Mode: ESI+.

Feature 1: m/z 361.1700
70.0289 53 C3H4NO+
86.0964 100 C5H12N+
87.0552 22 C3H7N2O+
88.0392 36 C3H6NO2+
114.0661 48 C4H8N3O+
115.0502 34 C4H7N2O2+
125.0600 14 C7H9O2+
130.0495 24 C5H8NO3+
132.1019 36 C6H14NO2+
157.0608 40 C6H9N2O3+
158.0446 30 C6H8NO4+
166.0863 12 C9H12NO2+
169.0493 53 C8H9O4+
183.1125 19 C9H15N2O2+
185.0556 82 C7H9N2O4+
201.1237 15 C9H17N2O3+
203.0670 14 C7H11N2O5+
212.0661 18 C8H10N3O4+
230.0768 46 C8H12N3O5+
231.0611 40 C8H11N2O6+
280.1292 20 C13H18N3O4+ (CH7NO3 lost)
298.1388 23 C13H20N3O5+ (CH5NO2 lost)
Annotation?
Ion C14H25N4O7+, likely [M+H]+ of C14H24N4O7; structure open. RT = 0.6 min

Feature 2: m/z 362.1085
70.0291 2
70.0653 2
85.0283 4 C4H5O2+
86.0963 9
88.0393 5
93.0333 3
111.0440 16 C6H7O2+
114.0662 3
116.0705 15
125.0596 27 C7H9O2+
130.0500 4
132.1019 6
141.0181 3
151.0391 12 C8H7O3+
151.0748 6 C9H11O2+
158.0447 4 C6H8NO4+
169.0494 100 C8H9O4+
170.0526 5
171.0765 8
185.0554 7
203.0661 3
231.0611 5
What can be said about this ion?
Ion C14H20NO10+, likely [M+NH4]+ of C14H16O10; structure open. RT = 0.8 min

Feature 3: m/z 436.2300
60.0449 11 C2H6NO+
61.0401 39
74.0603 28 C3H8NO+
84.0442 21 C4H6NO+
86.0965 17 C5H12N+
87.0451 5
114.0660 28 C4H8N3O+
126.0548 100 C6H8NO2+
127.0390 7 C6H7O3+
132.1018 10 C6H14NO2+
138.0550 42 C7H8NO2+
144.0654 35 C6H10NO3+
161.0965 6 C11H13O+
168.0659 11 C8H10NO3+
175.1207 6
186.0764 41 C8H12NO4+
187.1444 7 C9H19N2O2+
203.0225 8
204.0868 50 C8H14NO5+
207.1102 36
233.1498 54 C10H21N2O4+
240.0234 44
Which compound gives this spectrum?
Ion C18H34N3O9+, likely [M+H]+ of C18H33N3O9; structure open. RT = 0.7 min.
Possible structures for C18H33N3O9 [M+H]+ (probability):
- 0.10 CC(=O)NC1C(OC(C)C(N)C(=O)NC(CC(C)C)C(=O)O)OC(CO)C(O)C1O (in silico)
- 0.06 CCC(C)C(NC(=O)C(N)C(C)OC1OC(CO)C(O)C(O)C1NC(C)=O)C(=O)O (in silico)
- 0.84 not listed

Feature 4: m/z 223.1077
61.0401 6
81.0700 7 C6H9+
94.0650 4
95.0855 7 C7H11+
114.0661 5
114.0913 38 C6H12NO+
116.0706 3
120.0807 100 C8H10N+
121.0842 3
123.0804 12 C8H11O+
141.0909 7 C8H13O2+ (C3H2N2O lost)
144.9923 3
158.0965 3
163.0027 8
176.0902 4
176.1071 17
177.1100 4
178.0892 6
180.1019 3
194.0925 4
205.0878 3
223.1106 3
Annotation?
Ion C11H15N2O3+, likely [M+H]+ of C11H14N2O3; structure open. Class: Carboxylic acids and derivatives. RT = 0.6 min

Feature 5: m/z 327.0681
61.0401 2
115.0755 2
151.0365 100 C6H8NaO3+
152.0401 3
164.9194 11
194.0671 8
194.1035 19
195.0352 2
195.1066 2
199.0214 8 C6H8NaO6+
327.0681 20 C12H16NaO9+ (precursor)
Identity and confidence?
Ion C12H16NaO9+, likely [M+Na]+ of C12H16O9; structure open. Class: Organooxygen compounds. RT = 0.6 min.
Possible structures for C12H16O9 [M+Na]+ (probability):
- 0.11 CC1=C(OC2OC(C(=O)O)C(O)C(O)C2O)C(=O)C(C)O1 (in silico)
- 0.89 not listed

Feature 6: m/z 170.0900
70.0654 8 C4H8N+
83.0604 5 C4H7N2+ (C3H5NO2 lost)
95.0127 27 C5H3O2+ (C2H9N3 lost)
96.0681 49
97.0650 7 C6H9O+ (CH3N3O lost)
97.0760 17 C5H9N2+ (C2H3NO2 lost)
100.0755 7 C5H10NO+ (C2H2N2O lost)
109.0760 73 C6H9N2+ (CH3NO2 lost)
110.0599 9 C6H8NO+ (CH4N2O lost)
111.0440 29 C6H7O2+ (CH5N3 lost)
111.0803 6
123.0553 7 C6H7N2O+ (CH5NO lost)
124.0393 11 C6H6NO2+ (CH6N2 lost)
124.0758 20
124.0869 43 C6H10N3+ (CH2O2 lost)
125.0598 17
125.0709 15 C6H9N2O+ (CH3NO lost)
126.1024 27 C6H12N3+ (CO2 lost)
147.0253 5
151.0864 7
152.0706 24
170.0926 100 C7H12N3O2+ (precursor)
Which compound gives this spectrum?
Ion C7H12N3O2+, likely [M+H]+ of C7H11N3O2; structure open. RT = 0.8 min.
Possible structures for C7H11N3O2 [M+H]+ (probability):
- 0.09 1-Methyl-L-histidine, Cn1cnc(CC(N)C(=O)O)c1
- 0.03 3-methylhistidine, Cn1cncc1CC(N)C(=O)O
- 0.88 not listed

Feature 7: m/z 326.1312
61.0400 3
69.0701 11 C5H9+
70.0653 2
85.0284 6 C4H5O2+
97.0647 5 C6H9O+
115.0752 53 C6H11O2+
132.0443 100 C8H6NO+
133.0477 4
133.0858 12 C6H13O3+
138.0548 2
141.0180 6 C6H5O4+
150.0549 8 C8H8NO2+
151.0382 7 C8H7O3+
166.0498 5 C8H8NO3+
194.1034 7
204.0686 3
211.1051 13 C8H16N2NaO3+
213.0480 20 C6H10N2NaO5+
281.1097 3
309.1039 2
326.1313 31 C12H21N3NaO6+ (precursor)
What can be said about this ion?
Ion C12H21N3NaO6+, likely [M+Na]+ of C12H21N3O6; structure open. Another ion of the same compound would help confirm this. RT = 0.7 min

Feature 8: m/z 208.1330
60.0812 17 C3H10N+
61.0400 8
70.0653 6 C4H8N+
83.0492 6 C5H7O+
84.0808 13 C5H10N+
87.0442 6 C4H7O2+
94.0650 10 C6H8N+
101.0233 26
103.0541 16 C8H7+
107.0492 16 C7H7O+
109.0759 9
113.0599 6 C6H9O2+ (C6H9N lost)
120.0806 10 C8H10N+ (C4H8O2 lost)
127.0754 10 C7H11O2+ (C5H7N lost)
131.0491 40 C9H7O+ (C3H11NO lost)
135.0027 9
146.0599 6 C9H8NO+ (C3H10O lost)
148.1119 35 C10H14N+ (C2H4O2 lost)
149.0598 14 C9H9O2+ (C3H9N lost)
150.0543 6 C8H8NO2+ (C4H10 lost)
173.0444 6
208.1322 100 C12H18NO2+ (precursor)
Annotation?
Composition C12H18NO2+; not identified further. RT = 0.6 min

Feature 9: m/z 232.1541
60.0812 10 C3H10N+
85.0284 100 C4H5O2+
86.0316 2
144.1018 2
173.0807 18 C8H13O4+ (C3H9N lost)
232.1542 32 C11H22NO4+ (precursor)
What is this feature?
Lipid: CAR 4:0 (C11H21NO4, [M+H]+). Branching and the place of the chain on the backbone are not determined. RT = 0.6 min

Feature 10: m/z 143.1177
69.0337 3
70.0653 3
72.0810 2
84.0444 4 C4H6NO+ (C3H9N lost)
84.0808 5 C5H10N+ (C2H5NO lost)
84.9597 5
96.0807 3
97.0647 3
98.0600 36 C5H8NO+ (C2H7N lost)
98.0964 26 C6H12N+ (CH3NO lost)
100.0756 3
102.0548 2
125.0231 3
126.0551 3
126.0912 100 C7H12NO+ (NH3 lost)
127.0947 4
143.1177 9 C7H15N2O+ (precursor)
Annotation?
Composition C7H15N2O+; not identified further. RT = 0.7 min

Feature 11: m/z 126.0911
55.0183 1
55.0547 1
69.0338 2 C4H5O+ (C3H7N lost)
70.0653 3 C4H8N+ (C3H4O lost)
71.0493 2 C4H7O+ (C3H5N lost)
80.0496 7 C5H6N+ (C2H6O lost)
81.0336 7 C5H5O+ (C2H7N lost)
81.0700 2 C6H9+ (CH3NO lost)
82.0653 1
84.0444 3 C4H6NO+ (C3H6 lost)
84.0808 5 C5H10N+ (C2H2O lost)
84.9598 3
85.0647 1
96.0681 3
97.0760 6
98.0599 33 C5H8NO+ (C2H4 lost)
99.0441 1
99.0631 1
108.0443 22
109.0283 6
109.0760 1
126.0912 100 C7H12NO+ (precursor)
Best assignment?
Composition C7H12NO+; not identified further. RT = 0.6 min

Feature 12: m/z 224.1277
58.0654 5 C3H8N+
61.0400 6
81.0700 3
94.0651 4 C6H8N+
95.0855 4
103.0543 3
105.0698 8 C8H9+
114.0662 22
116.0706 4
118.0654 4 C8H8N+
120.0807 47 C8H10N+
121.0843 6
123.0803 4 C8H11O+
131.0493 4
160.1120 89 C11H14N+ (CH2O2 + H2O lost)
161.1151 4
163.0026 6
178.0988 28 C11H14O2+•
178.1225 100 C11H16NO+ (CH2O2 lost)
179.1278 4
206.1173 17 C12H16NO2+ (H2O lost)
224.1283 34 C12H18NO3+ (precursor)
Annotation?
Composition C12H18NO3+; not identified further. RT = 0.6 min

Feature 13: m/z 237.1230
82.0651 5 C5H8N+
84.0808 14 C5H10N+
94.0650 13 C6H8N+
96.0807 3
120.0807 5 C8H10N+
132.0807 3
133.0885 2
134.0965 3
143.0727 2
146.0961 6 C10H12N+ (C2H5NO3 lost)
148.1120 100 C10H14N+ (C2H3NO3 lost)
149.1157 6
158.0964 21 C11H12N+ (CH5NO3 lost)
160.0995 3
163.1229 5 C10H15N2+ (C2H2O3 lost)
175.1229 97 C11H15N2+ (CH2O3 lost)
176.1069 6 C11H14NO+ (CH3NO2 lost)
176.1261 6
192.1018 7 C11H14NO2+ (CH3NO lost)
219.1131 5 C12H15N2O2+ (H2O lost)
237.1233 4 C12H17N2O3+ (precursor)
Annotation?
Composition C12H17N2O3+; not identified further. RT = 0.6 min.
Possible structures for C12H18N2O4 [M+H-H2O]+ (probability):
- 0.25 pyrraline, NC(CCCCn1c(C=O)ccc1CO)C(=O)O
- 0.75 not listed

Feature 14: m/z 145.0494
55.0547 10 C4H7+ (C2H2O4 lost)
57.0339 6 C3H5O+ (C3H4O3 lost)
71.0494 27 C4H7O+ (C2H2O3 lost)
81.0336 9 C5H5O+ (CH2O2 + H2O lost)
82.0652 4
84.0444 4
84.0808 4
84.9597 18
85.0284 16 C4H5O2+ (C2H4O2 lost)
85.0648 6
86.0600 32
98.0600 22
98.0964 27
99.0440 100 C5H7O2+ (CH2O2 lost)
100.0756 24
100.1119 10
102.9702 5
126.0915 4
127.0388 24 C6H7O3+ (H2O lost)
127.0948 5
135.0076 6
145.0495 17 C6H9O4+ (precursor)
What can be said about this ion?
Composition C6H9O4+; not identified further. RT = 0.7 min

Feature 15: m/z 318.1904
60.0812 17 C3H10N+
69.0701 27 C5H9+
71.0494 15 C4H7O+
85.0284 25 C4H5O2+
86.0964 22 C5H12N+
93.0697 6 C7H9+
97.0647 26 C6H9O+
100.0755 5 C5H10NO+
114.0663 6
115.0753 45 C6H11O2+
130.0499 4 C5H8NO3+
139.0753 10 C8H11O2+
143.0338 13 C6H7O4+
144.1019 6 C7H14NO2+
157.0858 19 C8H13O3+
162.0224 5
201.1231 36
227.0888 19
241.1068 7 C12H17O5+ (C3H11NO lost)
259.1173 5 C12H19O6+ (C3H9N lost)
276.0746 9
318.1906 100 C15H28NO6+ (precursor)
Which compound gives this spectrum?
acylcarnitine; CAR 8:1;O2; C15H27NO6; [M+H]+. RT = 0.6 min

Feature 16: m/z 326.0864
69.0701 4
85.0284 3
115.0753 16 C6H11O2+
132.0443 100 C8H6NO+
133.0477 3
133.0857 4
141.0181 3
150.0549 7 C8H8NO2+
151.0391 3
166.0497 3
211.1051 5
213.0481 9
Identity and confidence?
Composition C14H16NO8+; not identified further. Class: Organooxygen compounds. RT = 0.8 min

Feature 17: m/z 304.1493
70.0289 18 C3H4NO+
74.0239 5 C2H4NO2+
84.0444 5 C4H6NO+
85.0284 11 C4H5O2+
86.0317 4
86.0964 100 C5H12N+
99.0552 6 C4H7N2O+
100.0391 6 C4H6NO2+
117.0657 4 C4H9N2O2+
127.0500 25 C5H7N2O2+
128.0341 5 C5H6NO3+
129.0544 13 C6H9O3+
132.1018 56 C6H14NO2+
143.1178 25 C7H15N2O+
145.0606 35 C5H9N2O3+
172.0714 4
173.0556 26 C6H9N2O4+
189.1232 15 C8H17N2O3+
203.0222 9
221.0328 5
240.1340 28 C11H18N3O3+ (CH2O2 + H2O lost)
245.0441 4
Which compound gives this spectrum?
Ion C12H22N3O6+, likely [M+H]+ of C12H21N3O6; structure open. Class: Polypeptides. RT = 0.7 min.
Possible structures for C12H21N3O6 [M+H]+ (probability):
- 0.16 Asp-Gly-Leu, CC(C)CC(NC(=O)CNC(=O)C(N)CC(=O)O)C(=O)O
- 0.09 Asp-Gly-Ile, CCC(C)C(NC(=O)CNC(=O)C(N)CC(=O)O)C(=O)O
- 0.75 not listed

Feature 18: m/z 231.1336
57.0703 10 C4H9+
79.0543 3
83.0604 12 C4H7N2+
84.0444 21 C4H6NO+
85.0284 23 C4H5O2+
85.0648 9 C5H9O+
86.0964 3
101.0708 7 C4H9N2O+
102.0913 9 C5H12NO+
107.0490 7 C7H7O+
125.1072 15 C7H13N2+
126.0913 36 C7H12NO+
127.0947 5
129.0657 33 C5H9N2O2+
130.0498 100 C5H8NO3+
135.0440 3
143.1179 6 C7H15N2O+ (C3H4O3 lost)
147.0763 41 C5H11N2O3+ (C5H8O lost)
173.0808 4 C8H13O4+ (C2H6N2 lost)
185.1283 34 C9H17N2O2+ (CH2O2 lost)
186.1318 7
214.1069 2
Identity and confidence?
Ion C10H19N2O4+, likely [M+H]+ of C10H18N2O4; structure open. Class: Carboxylic acids and derivatives. RT = 0.7 min.
Possible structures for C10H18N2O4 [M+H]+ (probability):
- 0.21 valerylglutamine, CCCCC(=O)NC(CCC(N)=O)C(=O)O
- 0.06 isovalerylglutamine, CC(C)CC(=O)NC(CCC(N)=O)C(=O)O
- 0.73 not listed

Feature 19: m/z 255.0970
80.0497 4
81.0336 16 C5H5O+
83.0604 3 C4H7N2+
84.0444 42 C4H6NO+
84.0808 5
85.0284 18 C4H5O2+
101.0709 6 C4H9N2O+
109.0284 51 C6H5O2+
109.0648 4 C7H9O+
112.0381 3
126.0549 18 C6H8NO2+
129.0657 9 C5H9N2O2+
130.0498 100 C5H8NO3+
147.0763 6 C5H11N2O3+
148.1118 7
152.9737 3
175.1227 5
177.0298 4
195.0627 3
195.1130 8
196.0604 3
238.0705 4 C11H12NO5+ (NH3 lost)
Best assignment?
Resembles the [M+H]+ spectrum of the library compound (CC=CC=CC(=O)NC(CCC(N)=O)C(=O)O, m/z 241.1183); the precursor differs by +O -H2. Likely C11H14N2O5, observed as [M+H]+. The link is tentative. RT = 0.6 min

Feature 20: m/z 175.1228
61.0401 3
70.0654 3 C4H8N+
82.0652 2 C5H8N+ (C6H7N lost)
84.0808 9 C5H10N+ (C6H5N lost)
86.0966 3 C5H12N+ (C6H3N lost)
89.9636 10
94.0651 7 C6H8N+ (C5H7N lost)
100.0754 4
114.0549 7
116.0705 2
120.0809 2 C8H10N+ (C3H5N lost)
128.1068 2
130.0650 17 C9H8N+ (C2H7N lost)
130.0864 7
132.9696 2
146.0600 4
148.1119 45 C10H14N+ (HCN lost)
156.0113 15
156.1021 2
157.0152 4
158.0963 14 C11H12N+ (NH3 lost)
175.1229 100 C11H15N2+ (precursor)
Annotation?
Composition C11H15N2+; not identified further. Possibly formed in the source. RT = 0.6 min

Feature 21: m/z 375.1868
61.0400 13
70.0289 8 C3H4NO+
84.0445 8 C4H6NO+
86.0964 8 C5H12N+
98.0601 2
114.0661 100 C4H8N3O+
115.0696 6
129.0659 9 C5H9N2O2+
132.1014 2
133.0607 29 C4H9N2O3+
137.0598 2
149.0596 4 C9H9O2+
165.0544 4
183.0656 4
197.1287 2
198.1128 4
201.1233 6 C9H17N2O3+
203.0214 7
216.0980 4
221.0337 2
244.0926 14 C9H14N3O5+
275.0431 2
Annotation?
Ion C15H27N4O7+, likely [M+H]+ of C15H26N4O7; structure open. RT = 0.7 min

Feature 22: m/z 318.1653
60.0811 13 C3H10N+
69.0701 17 C5H9+
85.0283 19 C4H5O2+
86.0964 100 C5H12N+
97.0648 19 C6H9O+
110.0712 28 C5H8N3+
115.0753 43 C6H11O2+
121.0647 45 C8H9O+
132.1018 29 C6H14NO2+
141.0656 10 C6H9N2O2+
142.0497 9 C6H8NO3+
143.1179 11 C7H15N2O+
152.0818 18 C7H10N3O+
155.1175 9 C8H15N2O+
156.0767 18 C6H10N3O2+
157.0867 9 C8H13O3+
159.0763 51 C6H11N2O3+
180.0766 9
187.0713 21 C7H11N2O4+
198.0872 57 C8H12N3O3+
201.1232 91 C9H17N2O3+
229.1178 11 C10H17N2O4+ (C3H7NO2 lost)
What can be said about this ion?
Ion C13H24N3O6+, likely [M+H]+ of C13H23N3O6; structure open. RT = 0.7 min

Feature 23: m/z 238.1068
84.0444 7 C4H6NO+
84.0808 10 C5H10N+
94.0651 7 C6H8N+
95.0602 7
107.0490 8 C7H7O+
109.0283 6 C6H5O2+
120.0809 6 C8H10N+
130.0499 9 C5H8NO3+
136.0756 11 C8H10NO+
138.0525 6
146.0600 11 C9H8NO+ (C3H8O3 lost)
146.0963 54 C10H12N+ (C2H4O4 lost)
148.1119 28 C10H14N+ (C2H2O4 lost)
164.0706 6 C9H10NO2+ (C3H6O2 lost)
175.1230 25
176.1266 5
177.9673 8
179.1178 13
192.0655 11 C10H10NO3+ (C2H6O lost)
192.1018 100 C11H14NO2+ (CH2O2 lost)
193.1067 6
238.1070 15 C12H16NO4+ (precursor)
What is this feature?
Ion C12H16NO4+, likely [M+H]+ of C12H15NO4; structure open. Class: Carboxylic acids and derivatives. RT = 0.6 min

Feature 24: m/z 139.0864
56.9652 2
80.0496 3
83.0492 2
93.0697 3
94.0650 3
95.0491 2
97.0646 2
98.0236 4
109.0759 21 C6H9N2+ (CH2O lost)
110.0601 3
111.0554 3
121.0395 8
121.0759 100 C7H9N2+ (H2O lost)
122.0600 7 C7H8NO+ (NH3 lost)
122.0791 5
135.0074 3
139.0864 70 C7H11N2O+ (precursor)
What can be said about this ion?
Ion C7H11N2O+, likely [M+H]+ of C7H10N2O; structure open. RT = 0.6 min

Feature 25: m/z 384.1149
136.0617 11 C5H6N5+ protonated adenine
156.0767 4
162.0774 12 C7H8N5+
188.0565 4 C8H6N5O+
192.0515 6 C7H6N5O2+
206.0672 6 C8H8N5O2+
234.0621 10 C9H8N5O3+
252.0725 100 C9H10N5O4+ (piece *n1cnc2c(NC(CC(=O)O)C(=O)O)ncnc21)
253.0747 7
384.1147 13 C14H18N5O8+ (precursor)
Annotation?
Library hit: S-N6-succinyladenosine; C14H17N5O8; [M+H]+; c12ncn(C3OC(CO)C(O)C3O)c1ncnc2NC(CC(=O)O)C(=O)O. Compound class: Nucleosides, nucleotides, and analogues > Purine nucleosides. RT = 0.6 min

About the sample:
Source: Homo sapiens
Acquired on: Q Exactive
Preparation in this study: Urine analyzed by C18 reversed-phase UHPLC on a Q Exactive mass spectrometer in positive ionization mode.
Clinical group: healthy
Method: C18 RP-UHPLC positive mode, Q Exactive
Material: urine
Project: SEED Grants - - Urine
